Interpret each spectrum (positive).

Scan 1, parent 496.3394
S, above 50% of base peak at m/z 104.1072 [C5H14NO+],184.0732 [C5H15NO4P+].
M, 15-50% at m/z 60.0814 [C3H10N+],86.0968 [C5H12N+],124.9998 [C2H6O4P+],496.3388 [C24H51NO7P+ precursor].
W, below 15% at m/z 55.0549,57.0705 [C4H9+],58.0658,67.0548 [C5H7+],69.0704,71.0735,71.0860 [C5H11+],81.0702 [C6H9+],83.0859,85.1015,91.0547,93.0702,95.0858 [C7H11+],98.9844,105.1103,109.1012,185.0768,228.9416,313.2729,478.3289 [C24H49NO6P+],479.3319.
ID: [M+H]+ of LPC 16:0, C24H50NO7P (rule-based lipid annotation). Retention 5.6 min.

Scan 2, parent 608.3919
S, above 50% of base peak at m/z 184.0732 [C5H15NO4P+].
M, 15-50% at m/z 86.0968 [C5H12N+],124.9998 [C2H6O4P+].
W, below 15% at m/z 55.0550,56.0501,57.0706,60.0815 [C3H10N+],67.0548,69.0706,71.0734,71.0861,79.0548,81.0703,83.0857,85.0288,85.1016,87.1000,95.0858,98.9845,104.1073,109.1014,185.0767,341.3041,606.5496,608.3918 [C30H59NO9P+ precursor].
ID: C30H59NO9P+; most likely C30H58NO9P as [M+H]+. No structure assigned. Retention 5.6 min.

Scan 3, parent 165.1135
S, above 50% of base peak at m/z 107.0605 [C6H7N2+],124.0869 [C6H10N3+],148.0867 [C8H10N3+],165.1135 [C8H13N4+ precursor].
M, 15-50% at m/z 83.0608 [C4H7N2+],115.9643,120.0808,125.0822 [C5H9N4+],142.9668,163.0976.
W, below 15% at m/z 59.0611 [C2H7N2+],66.0344 [C4H4N+],67.0549 [C5H7+],79.0547 [C6H7+],81.0704 [C6H9+],83.9302,91.0545,93.0702,95.0493,95.0858,107.0855,108.0633,116.9721,122.0714 [C6H8N3+],123.0799,124.0510,125.0711,126.0222.
ID: Ion formula C8H13N4+; adduct and structure open. Retention 5.6 min.

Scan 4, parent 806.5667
S, above 50% of base peak at m/z 184.0732 [C5H15NO4P+].
M, 15-50% at m/z 86.0968 [C5H12N+],124.9998 [C2H6O4P+].
W, below 15% at m/z 56.0500,57.0706,60.0814 [C3H10N+],67.0548 [C5H7+],69.0704,70.0656 [C4H8N+],71.0734,71.0861,72.0812,79.0548,81.0702 [C6H9+],83.0860,84.0448,84.0812 [C5H10N+],86.0605,91.0544,93.0701,95.0858,98.9844,104.1073 [C5H14NO+],110.0715,129.1023,146.9816,185.0767,228.9402.
ID: [M+H]+ of PC 38:6, C46H80NO8P. Retention 5.7 min.

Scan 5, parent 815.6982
S, above 50% of base peak at m/z 184.0732 [C5H15NO4P+].
M, 15-50% at m/z 70.0657 [C4H8N+],86.0969 [C5H12N+],124.9999 [C2H6O4P+].
W, below 15% at m/z 57.0705,60.0814 [C3H10N+],67.0549,69.0705,71.0736,72.0813,79.0547,81.0703,84.0448 [C4H6NO+],84.0812 [C5H10N+],87.1000,91.0546,93.0703,95.0859,98.9845,102.0550,104.1072,109.1014,110.0715,120.0808 [C8H10N+],129.1022 [C6H13N2O+],136.0759,185.0768,629.5486.
ID: [M+H]+ of SM 42:1;O2, C47H95N2O6P (rule-based lipid annotation). Retention 5.8 min.

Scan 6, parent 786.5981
S, above 50% of base peak at m/z 184.0732 [C5H15NO4P+].
M, 15-50% at m/z 86.0968 [C5H12N+],124.9998 [C2H6O4P+].
W, below 15% at m/z 55.0549,56.0502,60.0814 [C3H10N+],67.0548,69.0704,70.0657 [C4H8N+],71.0734,72.0813 [C4H10N+],74.0605,81.0703,84.0449,84.0812 [C5H10N+],87.1002,91.0546,95.0857,98.9843,102.0551,104.1072,110.0714,120.0807,129.1022,136.0619,136.0753,185.0769,603.5331.
ID: Fragments are those of a phosphatidylcholine. Mass fits PC 36:2, C44H84NO8P, as [M+H]+. Retention 5.8 min.

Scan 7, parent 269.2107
S, above 50% of base peak at m/z 55.0550 [C4H7+],57.0706 [C4H9+],67.0549 [C5H7+],69.0705 [C5H9+],71.0861 [C5H11+],81.0704 [C6H9+],84.9601,95.0859 [C7H11+],109.1016 [C8H13+],136.0617,203.8954,221.9063,251.2005 [C16H27O2+].
M, 15-50% at m/z 71.0498 [C4H7O+],79.0548 [C6H7+],83.0860 [C6H11+],93.0701 [C7H9+],97.0652 [C6H9O+],107.0856 [C8H11+],121.1013 [C9H13+],157.8898,174.9004,175.9007,193.9117,202.8955,220.9054,222.9057,244.9223.
ID: Ion formula C16H29O3+; adduct and structure open. Retention 5.9 min.

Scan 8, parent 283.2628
S, above 50% of base peak at m/z 55.0550 [C4H7+],57.0706 [C4H9+],67.0548 [C5H7+],69.0705 [C5H9+],71.0861 [C5H11+],81.0704 [C6H9+],83.0860 [C6H11+],95.0859 [C7H11+].
M, 15-50% at m/z 72.9377,79.0547 [C6H7+],84.9602,85.1015 [C6H13+],93.0703 [C7H9+],97.0652 [C6H9O+],97.1014 [C7H13+],107.0857 [C8H11+],109.1014 [C8H13+],111.1167 [C8H15+],121.1015 [C9H13+],125.0961 [C8H13O+],134.0963,135.1169 [C10H15+],149.1320 [C11H17+],208.8827,241.8837,247.2418 [C18H31+],259.8937,265.2523 [C18H33O+].
ID: Ion formula C18H35O2+; adduct and structure open. Class: Fatty Acyls. Retention 7.0 min.

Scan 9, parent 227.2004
S, above 50% of base peak at m/z 67.0548 [C5H7+],69.0704 [C5H9+],81.0704 [C6H9+],95.0859 [C7H11+],113.9638.
M, 15-50% at m/z 55.0550 [C4H7+],55.9352,57.0342 [C3H5O+],57.0706 [C4H9+],71.0861 [C5H11+],72.9376,79.0545 [C6H7+],83.0860 [C6H11+],84.9601,90.9481,91.0547 [C7H7+],93.0702 [C7H9+],97.1015 [C7H13+],107.0859 [C8H11+],109.1014 [C8H13+],121.1013 [C9H13+],135.1169,163.9400,174.9851,184.9693,185.9278,200.9189,227.1990 [C14H27O2+ precursor].
ID: C14H27O2+; most likely C14H26O2 as [M+H]+. No structure assigned. Retention 7.2 min.

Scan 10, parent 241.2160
S, above 50% of base peak at m/z 57.0706 [C4H9+],67.0549 [C5H7+],69.0704 [C5H9+],81.0704 [C6H9+],95.0860 [C7H11+],194.9436,217.9590.
M, 15-50% at m/z 55.0549 [C4H7+],55.9352,57.0343 [C3H5O+],71.0862 [C5H11+],72.9378,79.0548 [C6H7+],83.0862 [C6H11+],84.9604,93.0702 [C7H9+],97.0653 [C6H9O+],97.1016 [C7H13+],105.0701 [C8H9+],107.0858 [C8H11+],109.1013 [C8H13+],121.1016 [C9H13+],135.1170,176.9331,188.8960,216.8896,241.2163 [C15H29O2+ precursor].
W, below 15% at m/z 71.0495 [C4H7O+].
ID: Ion formula C15H29O2+; adduct and structure open. Retention 7.5 min.

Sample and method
Organism: Mus musculus
Mass spectrometer: Q Exactive
Run details: material: heart slices; extract: methanol-water (1:1); latitude and longitude as deposited: 35.19 N, 97.44 W; treatment: vehicle; method: C8 column, positive mode, Q Exactive
Project: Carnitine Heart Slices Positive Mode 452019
